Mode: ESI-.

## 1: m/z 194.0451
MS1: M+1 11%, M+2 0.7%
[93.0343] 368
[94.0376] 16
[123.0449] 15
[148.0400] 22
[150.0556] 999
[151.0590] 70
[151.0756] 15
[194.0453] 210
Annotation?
Composition C9H8NO4-; not identified further. Class: Carboxylic acids and derivatives. Confidence 1.00. Elutes at 4.2 min. Collision energy 35.
Fragment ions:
- 93.0343: C6H5O-
- 150.0556: C8H8NO2-
- 194.0453: C9H8NO4- precursor

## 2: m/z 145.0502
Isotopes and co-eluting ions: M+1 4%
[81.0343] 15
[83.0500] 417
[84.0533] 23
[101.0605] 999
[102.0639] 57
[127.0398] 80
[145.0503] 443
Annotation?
Composition C6H9O4-; not identified further. Class: Fatty Acyls. Confidence 1.00. Elutes at 4.2 min. Collision energy 35.
Fragment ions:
- 83.0500: C5H7O-
- 101.0605: C5H9O2-
- 127.0398: C6H7O3-
- 145.0503: C6H9O4- precursor

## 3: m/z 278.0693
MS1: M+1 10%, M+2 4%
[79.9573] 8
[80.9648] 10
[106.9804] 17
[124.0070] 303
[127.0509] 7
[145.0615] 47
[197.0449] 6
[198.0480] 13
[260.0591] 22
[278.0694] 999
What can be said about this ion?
Likely formula C10H17NO6S ([M-H]-, ion C10H16NO6S-). Confidence 0.99. Elutes at 4.2 min. Collision energy 35.
Fragment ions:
- 106.9804: C2H3O3S-
- 124.0070: C2H6NO3S-
- 260.0591: C10H14NO5S-
- 278.0694: C10H16NO6S- precursor

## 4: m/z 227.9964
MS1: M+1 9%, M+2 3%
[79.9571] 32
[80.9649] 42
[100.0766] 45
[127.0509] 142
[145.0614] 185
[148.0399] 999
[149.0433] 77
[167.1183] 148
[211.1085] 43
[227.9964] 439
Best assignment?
Likely formula C8H7NO5S ([M-H]-, ion C8H6NO5S-). Confidence 1.00. Elutes at 4.2 min. Collision energy 35.
Fragment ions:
- 80.9649: HO3S-
- 148.0399: C8H6NO2-
- 227.9964: C8H6NO5S- precursor
Chance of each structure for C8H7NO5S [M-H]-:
- 7% (5-hydroxy-1H-indol-6-yl) hydrogen sulfate, O=S(=O)(O)Oc1cc2[nH]ccc2cc1O
- 5% 5,6-dihydroxyindole-1-sulfonic acid, O=S(=O)(O)n1ccc2cc(O)c(O)cc21
- 3% O=S(=O)(O)Oc1cc2cc[nH]c2cc1O (in silico)
- 85% other

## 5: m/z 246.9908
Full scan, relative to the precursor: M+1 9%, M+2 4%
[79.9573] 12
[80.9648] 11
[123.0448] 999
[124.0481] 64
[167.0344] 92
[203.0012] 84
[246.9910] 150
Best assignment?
Likely formula C8H8O7S ([M-H]-, ion C8H7O7S-). Class: Organic sulfuric acids and derivatives. Confidence 1.00. Elutes at 4.2 min. Collision energy 35.
Fragment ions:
- 123.0448: C7H7O2-
- 167.0344: C8H7O4-
- 203.0012: C7H7O5S-
- 246.9910: C8H7O7S- precursor
Chance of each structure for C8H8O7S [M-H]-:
- 13% 2-[4-hydroxy-3-(sulfooxy)phenyl]acetic acid, O=C(O)Cc1ccc(O)c(OS(=O)(=O)O)c1
- 9% Sulfonyloxydihydroxyphenylacetic acid, O=C(O)Cc1ccc(OS(=O)(=O)O)c(O)c1
- 78% other

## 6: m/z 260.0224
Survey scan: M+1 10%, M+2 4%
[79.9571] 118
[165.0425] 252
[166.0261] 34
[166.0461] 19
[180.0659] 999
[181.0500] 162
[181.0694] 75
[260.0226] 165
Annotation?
Likely formula C9H11NO6S ([M-H]-, ion C9H10NO6S-). Confidence 0.99. Elutes at 4.2 min. Collision energy 35.
Fragment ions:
- 165.0425: C8H7NO3-•
- 180.0659: C9H10NO3-
- 181.0500: C9H9O4-
- 260.0226: C9H10NO6S- precursor

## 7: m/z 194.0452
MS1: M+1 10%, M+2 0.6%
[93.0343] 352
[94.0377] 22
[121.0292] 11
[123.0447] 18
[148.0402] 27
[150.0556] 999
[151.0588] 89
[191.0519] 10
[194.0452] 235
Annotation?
Composition C9H8NO4-; not identified further. Class: Carboxylic acids and derivatives. Confidence 1.00. Elutes at 4.2 min. Collision energy 35.
Fragment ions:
- 93.0343: C6H5O-
- 150.0556: C8H8NO2-
- 194.0452: C9H8NO4- precursor

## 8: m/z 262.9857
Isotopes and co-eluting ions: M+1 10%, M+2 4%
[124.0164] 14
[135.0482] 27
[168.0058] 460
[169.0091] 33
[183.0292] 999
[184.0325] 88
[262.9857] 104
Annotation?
Likely formula C8H8O8S ([M-H]-, ion C8H7O8S-). Class: Benzene and substituted derivatives. Confidence 0.99. Elutes at 4.2 min. Collision energy 35.
Fragment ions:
- 168.0058: C7H4O5-•
- 183.0292: C8H7O5-
- 262.9857: C8H7O8S- precursor
Chance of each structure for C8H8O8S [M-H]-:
- 30% 3-hydroxy-5-methoxy-4-(sulfooxy)benzoic acid, COc1cc(C(=O)O)cc(O)c1OS(=O)(=O)O
- 19% Methylgallic O-sulfate, COc1c(O)cc(C(=O)O)cc1OS(=O)(=O)O
- 11% 4-hydroxy-3-methoxy-5-sulfooxybenzoic acid, COc1cc(C(=O)O)cc(OS(=O)(=O)O)c1O
- 40% other

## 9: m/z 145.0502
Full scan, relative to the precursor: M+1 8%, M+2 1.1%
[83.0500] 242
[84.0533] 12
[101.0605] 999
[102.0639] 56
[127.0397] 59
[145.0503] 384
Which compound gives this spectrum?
Composition C6H9O4-; not identified further. Class: Fatty Acyls. Confidence 1.00. Elutes at 4.2 min. Collision energy 35.
Fragment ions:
- 83.0500: C5H7O-
- 101.0605: C5H9O2-
- 127.0397: C6H7O3-
- 145.0503: C6H9O4- precursor

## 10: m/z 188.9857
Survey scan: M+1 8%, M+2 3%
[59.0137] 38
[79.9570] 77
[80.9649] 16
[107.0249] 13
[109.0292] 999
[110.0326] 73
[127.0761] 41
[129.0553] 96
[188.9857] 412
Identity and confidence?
Likely formula C6H6O5S ([M-H]-, ion C6H5O5S-). Confidence 0.99. Elutes at 4.3 min. Collision energy 35.
Fragment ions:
- 109.0292: C6H5O2-
- 188.9857: C6H5O5S- precursor
Chance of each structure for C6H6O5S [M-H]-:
- 7% Pyrocatechol sulfate, O=S(=O)(O)Oc1ccccc1O
- 7% resorcinol sulfate, O=S(=O)(O)Oc1cccc(O)c1
- 4% Quinol sulfate, O=S(=O)(O)Oc1ccc(O)cc1
- 82% other

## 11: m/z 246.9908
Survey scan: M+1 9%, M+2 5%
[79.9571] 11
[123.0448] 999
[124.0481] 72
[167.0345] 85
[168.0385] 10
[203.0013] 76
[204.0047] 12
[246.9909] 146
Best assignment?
Likely formula C8H8O7S ([M-H]-, ion C8H7O7S-). Class: Organic sulfuric acids and derivatives. Confidence 1.00. Elutes at 4.3 min. Collision energy 35.
Fragment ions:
- 123.0448: C7H7O2-
- 167.0345: C8H7O4-
- 203.0013: C7H7O5S-
- 246.9909: C8H7O7S- precursor
Chance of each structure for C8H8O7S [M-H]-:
- 13% 2-[4-hydroxy-3-(sulfooxy)phenyl]acetic acid, O=C(O)Cc1ccc(O)c(OS(=O)(=O)O)c1
- 9% Sulfonyloxydihydroxyphenylacetic acid, O=C(O)Cc1ccc(OS(=O)(=O)O)c(O)c1
- 78% other

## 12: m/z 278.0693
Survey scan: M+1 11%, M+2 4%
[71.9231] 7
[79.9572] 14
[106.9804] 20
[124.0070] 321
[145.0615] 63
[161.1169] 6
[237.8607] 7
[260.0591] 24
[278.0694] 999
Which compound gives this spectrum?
Likely formula C10H17NO6S ([M-H]-, ion C10H16NO6S-). Confidence 0.99. Elutes at 4.3 min. Collision energy 35.
Fragment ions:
- 106.9804: C2H3O3S-
- 124.0070: C2H6NO3S-
- 260.0591: C10H14NO5S-
- 278.0694: C10H16NO6S- precursor

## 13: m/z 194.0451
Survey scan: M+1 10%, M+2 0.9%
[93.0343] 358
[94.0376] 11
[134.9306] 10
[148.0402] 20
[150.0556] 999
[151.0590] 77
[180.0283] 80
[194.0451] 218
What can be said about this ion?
Composition C9H8NO4-; not identified further. Confidence 1.00. Elutes at 4.3 min. Collision energy 35.
Fragment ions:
- 93.0343: C6H5O-
- 150.0556: C8H8NO2-
- 194.0451: C9H8NO4- precursor

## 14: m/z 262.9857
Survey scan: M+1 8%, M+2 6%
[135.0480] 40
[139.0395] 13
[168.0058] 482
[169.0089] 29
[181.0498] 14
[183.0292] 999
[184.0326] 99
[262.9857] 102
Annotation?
Likely formula C8H8O8S ([M-H]-, ion C8H7O8S-). Class: Benzene and substituted derivatives. Confidence 0.99. Elutes at 4.3 min. Collision energy 35.
Fragment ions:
- 168.0058: C7H4O5-•
- 183.0292: C8H7O5-
- 262.9857: C8H7O8S- precursor
Chance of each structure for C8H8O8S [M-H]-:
- 30% 3-hydroxy-5-methoxy-4-(sulfooxy)benzoic acid, COc1cc(C(=O)O)cc(O)c1OS(=O)(=O)O
- 19% Methylgallic O-sulfate, COc1c(O)cc(C(=O)O)cc1OS(=O)(=O)O
- 11% 4-hydroxy-3-methoxy-5-sulfooxybenzoic acid, COc1cc(C(=O)O)cc(OS(=O)(=O)O)c1O
- 40% other

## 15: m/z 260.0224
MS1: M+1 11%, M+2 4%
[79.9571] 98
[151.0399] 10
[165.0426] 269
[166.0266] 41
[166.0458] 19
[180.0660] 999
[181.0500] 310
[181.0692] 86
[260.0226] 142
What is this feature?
Likely formula C9H11NO6S ([M-H]-, ion C9H10NO6S-). Confidence 0.99. Elutes at 4.3 min. Collision energy 35.
Fragment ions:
- 165.0426: C8H7NO3-•
- 180.0660: C9H10NO3-
- 181.0500: C9H9O4-
- 260.0226: C9H10NO6S- precursor

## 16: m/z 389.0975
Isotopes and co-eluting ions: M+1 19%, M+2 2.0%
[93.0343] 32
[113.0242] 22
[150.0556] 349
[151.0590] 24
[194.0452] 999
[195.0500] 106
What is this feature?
Composition C18H17N2O8-; not identified further. Confidence 1.00. Elutes at 4.3 min. Collision energy 35.
Fragment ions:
- 150.0556: C8H8NO2-
- 194.0452: C9H8NO4-

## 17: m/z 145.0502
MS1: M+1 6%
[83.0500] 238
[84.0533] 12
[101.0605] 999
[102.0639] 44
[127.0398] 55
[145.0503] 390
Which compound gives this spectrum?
Composition C6H9O4-; not identified further. Class: Fatty Acyls. Confidence 1.00. Elutes at 4.3 min. Collision energy 35.
Fragment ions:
- 83.0500: C5H7O-
- 101.0605: C5H9O2-
- 127.0398: C6H7O3-
- 145.0503: C6H9O4- precursor

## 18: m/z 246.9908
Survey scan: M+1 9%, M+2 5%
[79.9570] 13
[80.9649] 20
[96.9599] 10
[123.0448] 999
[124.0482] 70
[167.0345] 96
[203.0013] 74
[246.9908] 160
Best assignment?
Likely formula C8H8O7S ([M-H]-, ion C8H7O7S-). Class: Organic sulfuric acids and derivatives. Confidence 1.00. Elutes at 4.3 min. Collision energy 35.
Fragment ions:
- 123.0448: C7H7O2-
- 167.0345: C8H7O4-
- 203.0013: C7H7O5S-
- 246.9908: C8H7O7S- precursor
Chance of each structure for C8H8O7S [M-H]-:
- 13% 2-[4-hydroxy-3-(sulfooxy)phenyl]acetic acid, O=C(O)Cc1ccc(O)c(OS(=O)(=O)O)c1
- 9% Sulfonyloxydihydroxyphenylacetic acid, O=C(O)Cc1ccc(OS(=O)(=O)O)c(O)c1
- 78% other

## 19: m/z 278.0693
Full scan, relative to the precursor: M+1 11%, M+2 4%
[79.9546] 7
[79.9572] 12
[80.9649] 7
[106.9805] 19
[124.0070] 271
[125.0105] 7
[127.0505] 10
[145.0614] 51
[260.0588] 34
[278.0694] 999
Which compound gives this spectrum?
Likely formula C10H17NO6S ([M-H]-, ion C10H16NO6S-). Confidence 0.97. Elutes at 4.3 min. Collision energy 35.
Fragment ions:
- 106.9805: C2H3O3S-
- 124.0070: C2H6NO3S-
- 260.0588: C10H14NO5S-
- 278.0694: C10H16NO6S- precursor

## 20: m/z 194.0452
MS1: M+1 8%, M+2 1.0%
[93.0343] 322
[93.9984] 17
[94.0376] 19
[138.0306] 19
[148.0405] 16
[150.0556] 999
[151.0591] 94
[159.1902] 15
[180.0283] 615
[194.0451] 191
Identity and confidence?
Likely formula C9H9NO4 ([M-H]-, ion C9H8NO4-). Confidence 0.99. Elutes at 4.3 min. Collision energy 35.
Fragment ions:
- 93.0343: C6H5O-
- 150.0556: C8H8NO2-
- 194.0451: C9H8NO4- precursor
Chance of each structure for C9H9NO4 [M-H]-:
- 36% m-Hydroxyhippuric acid, O=C(O)CNC(=O)c1cccc(O)c1
- 7% Salicyluric acid, O=C(O)CNC(=O)c1ccccc1O
- 57% other

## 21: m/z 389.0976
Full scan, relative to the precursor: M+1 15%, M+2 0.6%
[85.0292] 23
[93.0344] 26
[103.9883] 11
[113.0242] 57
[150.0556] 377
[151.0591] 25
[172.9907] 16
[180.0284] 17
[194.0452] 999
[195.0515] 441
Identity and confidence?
Composition C18H17N2O8-; not identified further. Confidence 1.00. Elutes at 4.3 min. Collision energy 35.
Fragment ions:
- 113.0242: C5H5O3-
- 150.0556: C8H8NO2-
- 194.0452: C9H8NO4-

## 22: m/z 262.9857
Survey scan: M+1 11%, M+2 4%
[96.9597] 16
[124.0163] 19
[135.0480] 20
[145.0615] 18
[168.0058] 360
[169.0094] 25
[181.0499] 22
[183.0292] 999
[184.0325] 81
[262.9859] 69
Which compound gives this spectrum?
Likely formula C8H8O8S ([M-H]-, ion C8H7O8S-). Class: Benzene and substituted derivatives. Confidence 0.99. Elutes at 4.3 min. Collision energy 35.
Fragment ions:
- 168.0058: C7H4O5-•
- 183.0292: C8H7O5-
- 262.9859: C8H7O8S- precursor
Chance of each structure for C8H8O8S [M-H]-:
- 30% 3-hydroxy-5-methoxy-4-(sulfooxy)benzoic acid, COc1cc(C(=O)O)cc(O)c1OS(=O)(=O)O
- 19% Methylgallic O-sulfate, COc1c(O)cc(C(=O)O)cc1OS(=O)(=O)O
- 11% 4-hydroxy-3-methoxy-5-sulfooxybenzoic acid, COc1cc(C(=O)O)cc(OS(=O)(=O)O)c1O
- 40% other

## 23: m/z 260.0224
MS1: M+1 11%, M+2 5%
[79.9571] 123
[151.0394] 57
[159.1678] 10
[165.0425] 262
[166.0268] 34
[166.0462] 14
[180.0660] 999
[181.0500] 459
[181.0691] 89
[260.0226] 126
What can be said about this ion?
Likely formula C9H11NO6S ([M-H]-, ion C9H10NO6S-). Confidence 0.99. Elutes at 4.3 min. Collision energy 35.
Fragment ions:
- 151.0394: C8H7O3-
- 165.0425: C8H7NO3-•
- 180.0660: C9H10NO3-
- 181.0500: C9H9O4-
- 260.0226: C9H10NO6S- precursor

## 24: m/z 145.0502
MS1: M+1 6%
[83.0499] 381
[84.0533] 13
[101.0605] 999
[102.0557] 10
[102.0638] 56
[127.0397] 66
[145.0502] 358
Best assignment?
Composition C6H9O4-; not identified further. Class: Fatty Acyls. Confidence 1.00. Elutes at 4.3 min. Collision energy 35.
Fragment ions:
- 83.0499: C5H7O-
- 101.0605: C5H9O2-
- 127.0397: C6H7O3-
- 145.0502: C6H9O4- precursor

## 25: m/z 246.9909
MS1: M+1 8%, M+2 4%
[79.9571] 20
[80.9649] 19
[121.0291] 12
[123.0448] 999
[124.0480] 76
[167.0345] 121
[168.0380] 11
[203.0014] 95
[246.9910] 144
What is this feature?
Likely formula C8H8O7S ([M-H]-, ion C8H7O7S-). Class: Organic sulfuric acids and derivatives. Confidence 1.00. Elutes at 4.3 min. Collision energy 35.
Fragment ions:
- 123.0448: C7H7O2-
- 167.0345: C8H7O4-
- 203.0014: C7H7O5S-
- 246.9910: C8H7O7S- precursor
Chance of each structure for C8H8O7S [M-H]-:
- 13% 2-[4-hydroxy-3-(sulfooxy)phenyl]acetic acid, O=C(O)Cc1ccc(O)c(OS(=O)(=O)O)c1
- 9% Sulfonyloxydihydroxyphenylacetic acid, O=C(O)Cc1ccc(OS(=O)(=O)O)c(O)c1
- 78% other

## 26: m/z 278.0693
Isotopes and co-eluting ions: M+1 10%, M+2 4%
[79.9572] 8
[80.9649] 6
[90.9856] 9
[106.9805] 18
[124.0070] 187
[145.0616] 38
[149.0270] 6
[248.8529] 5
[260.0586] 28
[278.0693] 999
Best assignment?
Likely formula C10H17NO6S ([M-H]-, ion C10H16NO6S-). Confidence 0.98. Elutes at 4.3 min. Collision energy 35.
Fragment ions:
- 90.9856: C2H3O2S-
- 106.9805: C2H3O3S-
- 124.0070: C2H6NO3S-
- 260.0586: C10H14NO5S-
- 278.0693: C10H16NO6S- precursor

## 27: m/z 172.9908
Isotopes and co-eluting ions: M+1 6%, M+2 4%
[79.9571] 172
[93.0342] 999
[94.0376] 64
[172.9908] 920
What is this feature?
[M-H]- of C6H6O4S: Phenylsulfate, O=S(=O)(O)Oc1ccccc1. Class: Organic sulfuric acids and derivatives. Confidence 0.94. Elutes at 4.3 min. Collision energy 35.
Fragment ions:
- 93.0342: C6H5O-
- 172.9908: C6H5O4S- precursor
Chance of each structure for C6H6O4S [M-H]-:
- 94% Phenylsulfate, O=S(=O)(O)Oc1ccccc1
- 6% other

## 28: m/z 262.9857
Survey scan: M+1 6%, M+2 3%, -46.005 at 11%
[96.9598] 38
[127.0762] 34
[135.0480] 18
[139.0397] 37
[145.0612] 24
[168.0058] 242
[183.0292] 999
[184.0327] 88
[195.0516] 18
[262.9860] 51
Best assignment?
Composition C8H7O8S-; not identified further. Class: Benzene and substituted derivatives. Confidence 1.00. Elutes at 4.3 min. Collision energy 35.
Fragment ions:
- 168.0058: C7H4O5-•
- 183.0292: C8H7O5-
- 262.9860: C8H7O8S- precursor

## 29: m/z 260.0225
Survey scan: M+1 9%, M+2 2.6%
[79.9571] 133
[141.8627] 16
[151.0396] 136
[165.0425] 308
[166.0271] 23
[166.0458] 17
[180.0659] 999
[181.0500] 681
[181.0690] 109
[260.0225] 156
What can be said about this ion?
Likely formula C9H11NO6S ([M-H]-, ion C9H10NO6S-). Confidence 0.82. Elutes at 4.3 min. Collision energy 35.
Fragment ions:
- 151.0396: C8H7O3-
- 165.0425: C8H7NO3-•
- 180.0659: C9H10NO3-
- 181.0500: C9H9O4-
- 260.0225: C9H10NO6S- precursor

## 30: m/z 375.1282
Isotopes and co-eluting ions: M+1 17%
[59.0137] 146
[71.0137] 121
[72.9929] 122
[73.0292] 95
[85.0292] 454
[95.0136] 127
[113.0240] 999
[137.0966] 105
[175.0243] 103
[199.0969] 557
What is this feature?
Likely formula C16H24O10 ([M-H]-, ion C16H23O10-). Confidence 0.97. Elutes at 4.3 min. Collision energy 35.
Fragment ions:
- 59.0137: C2H3O2-
- 71.0137: C3H3O2-
- 72.9929: C2HO3-
- 73.0292: C3H5O2-
- 85.0292: C4H5O2-
- 95.0136: C5H3O2-
- 113.0240: C5H5O3-
- 137.0966: C9H13O-
- 175.0243: C6H7O6-
- 199.0969: C10H15O4-

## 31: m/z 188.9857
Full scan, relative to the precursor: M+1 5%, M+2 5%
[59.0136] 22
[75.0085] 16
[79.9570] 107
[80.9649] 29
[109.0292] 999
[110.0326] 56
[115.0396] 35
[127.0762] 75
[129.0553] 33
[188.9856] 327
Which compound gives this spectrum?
Likely formula C6H6O5S ([M-H]-, ion C6H5O5S-). Confidence 0.98. Elutes at 4.3 min. Collision energy 35.
Fragment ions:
- 109.0292: C6H5O2-
- 188.9856: C6H5O5S- precursor
Chance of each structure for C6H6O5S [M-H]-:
- 7% Pyrocatechol sulfate, O=S(=O)(O)Oc1ccccc1O
- 7% resorcinol sulfate, O=S(=O)(O)Oc1cccc(O)c1
- 4% Quinol sulfate, O=S(=O)(O)Oc1ccc(O)cc1
- 82% other

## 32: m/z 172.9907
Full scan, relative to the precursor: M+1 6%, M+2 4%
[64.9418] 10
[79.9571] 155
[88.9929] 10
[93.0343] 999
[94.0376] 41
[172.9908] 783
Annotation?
Composition C6H5O4S-; not identified further. Class: Organic sulfuric acids and derivatives. Confidence 1.00. Elutes at 4.3 min. Collision energy 35.
Fragment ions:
- 93.0343: C6H5O-
- 172.9908: C6H5O4S- precursor

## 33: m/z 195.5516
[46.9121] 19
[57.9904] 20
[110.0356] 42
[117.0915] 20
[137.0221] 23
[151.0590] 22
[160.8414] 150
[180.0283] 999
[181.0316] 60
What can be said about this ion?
No confident match or formula. Elutes at 4.3 min. Collision energy 35.

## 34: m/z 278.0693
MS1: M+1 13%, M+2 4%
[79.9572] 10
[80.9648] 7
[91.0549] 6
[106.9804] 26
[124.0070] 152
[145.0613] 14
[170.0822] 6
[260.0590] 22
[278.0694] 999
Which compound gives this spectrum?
Likely formula C10H17NO6S ([M-H]-, ion C10H16NO6S-). Confidence 0.99. Elutes at 4.3 min. Collision energy 35.
Fragment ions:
- 80.9648: HO3S-
- 106.9804: C2H3O3S-
- 124.0070: C2H6NO3S-
- 260.0590: C10H14NO5S-
- 278.0694: C10H16NO6S- precursor

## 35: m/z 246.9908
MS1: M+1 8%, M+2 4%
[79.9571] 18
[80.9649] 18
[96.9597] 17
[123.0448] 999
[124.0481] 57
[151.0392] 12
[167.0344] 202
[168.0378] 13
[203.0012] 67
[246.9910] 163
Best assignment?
Likely formula C8H8O7S ([M-H]-, ion C8H7O7S-). Class: Organic sulfuric acids and derivatives. Confidence 1.00. Elutes at 4.3 min. Collision energy 35.
Fragment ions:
- 123.0448: C7H7O2-
- 167.0344: C8H7O4-
- 203.0012: C7H7O5S-
- 246.9910: C8H7O7S- precursor
Chance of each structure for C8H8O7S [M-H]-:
- 13% 2-[4-hydroxy-3-(sulfooxy)phenyl]acetic acid, O=C(O)Cc1ccc(O)c(OS(=O)(=O)O)c1
- 9% Sulfonyloxydihydroxyphenylacetic acid, O=C(O)Cc1ccc(OS(=O)(=O)O)c(O)c1
- 78% other

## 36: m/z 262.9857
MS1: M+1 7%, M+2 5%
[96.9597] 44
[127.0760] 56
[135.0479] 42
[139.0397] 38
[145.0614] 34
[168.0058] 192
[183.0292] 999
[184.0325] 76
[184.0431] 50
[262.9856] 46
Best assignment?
Likely formula C8H8O8S ([M-H]-, ion C8H7O8S-). Class: Benzene and substituted derivatives. Confidence 0.98. Elutes at 4.3 min. Collision energy 35.
Fragment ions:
- 96.9597: HO4S-
- 168.0058: C7H4O5-•
- 183.0292: C8H7O5-
- 262.9856: C8H7O8S- precursor
Chance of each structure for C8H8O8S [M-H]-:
- 30% 3-hydroxy-5-methoxy-4-(sulfooxy)benzoic acid, COc1cc(C(=O)O)cc(O)c1OS(=O)(=O)O
- 19% Methylgallic O-sulfate, COc1c(O)cc(C(=O)O)cc1OS(=O)(=O)O
- 11% 4-hydroxy-3-methoxy-5-sulfooxybenzoic acid, COc1cc(C(=O)O)cc(OS(=O)(=O)O)c1O
- 40% other

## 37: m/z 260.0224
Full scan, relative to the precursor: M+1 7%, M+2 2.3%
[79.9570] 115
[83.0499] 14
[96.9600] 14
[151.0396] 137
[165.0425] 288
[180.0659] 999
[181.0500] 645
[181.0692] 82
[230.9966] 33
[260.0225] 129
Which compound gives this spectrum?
Likely formula C9H11NO6S ([M-H]-, ion C9H10NO6S-). Class: Organic sulfuric acids and derivatives. Confidence 0.94. Elutes at 4.3 min. Collision energy 35.
Fragment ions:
- 151.0396: C8H7O3-
- 165.0425: C8H7NO3-•
- 180.0659: C9H10NO3-
- 181.0500: C9H9O4-
- 260.0225: C9H10NO6S- precursor
Chance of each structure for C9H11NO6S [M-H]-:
- 16% CC(O)C(=O)Nc1ccccc1OS(=O)(=O)O (in silico)
- 14% tyrosine O-sulfate, NC(Cc1ccc(OS(=O)(=O)O)cc1)C(=O)O
- 70% other

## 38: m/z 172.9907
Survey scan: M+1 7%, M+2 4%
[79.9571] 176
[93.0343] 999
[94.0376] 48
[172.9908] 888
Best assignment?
[M-H]- of C6H6O4S: Phenylsulfate, O=S(=O)(O)Oc1ccccc1. Class: Organic sulfuric acids and derivatives. Confidence 0.94. Elutes at 4.3 min. Collision energy 35.
Fragment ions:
- 93.0343: C6H5O-
- 172.9908: C6H5O4S- precursor
Chance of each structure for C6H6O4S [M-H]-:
- 94% Phenylsulfate, O=S(=O)(O)Oc1ccccc1
- 6% other

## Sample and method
Acquired on: Thermo Orbitrap Exploris 480
Preparation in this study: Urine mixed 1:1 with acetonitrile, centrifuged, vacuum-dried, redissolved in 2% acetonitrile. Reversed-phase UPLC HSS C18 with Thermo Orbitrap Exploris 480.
This injection: run type: pooled QC; chromatography: Reversed phase; ACQUITY UPLC HSS C18 (100 x 2.1mm,1.8um); material: Urine; sample source: Solvent Mixture
Title: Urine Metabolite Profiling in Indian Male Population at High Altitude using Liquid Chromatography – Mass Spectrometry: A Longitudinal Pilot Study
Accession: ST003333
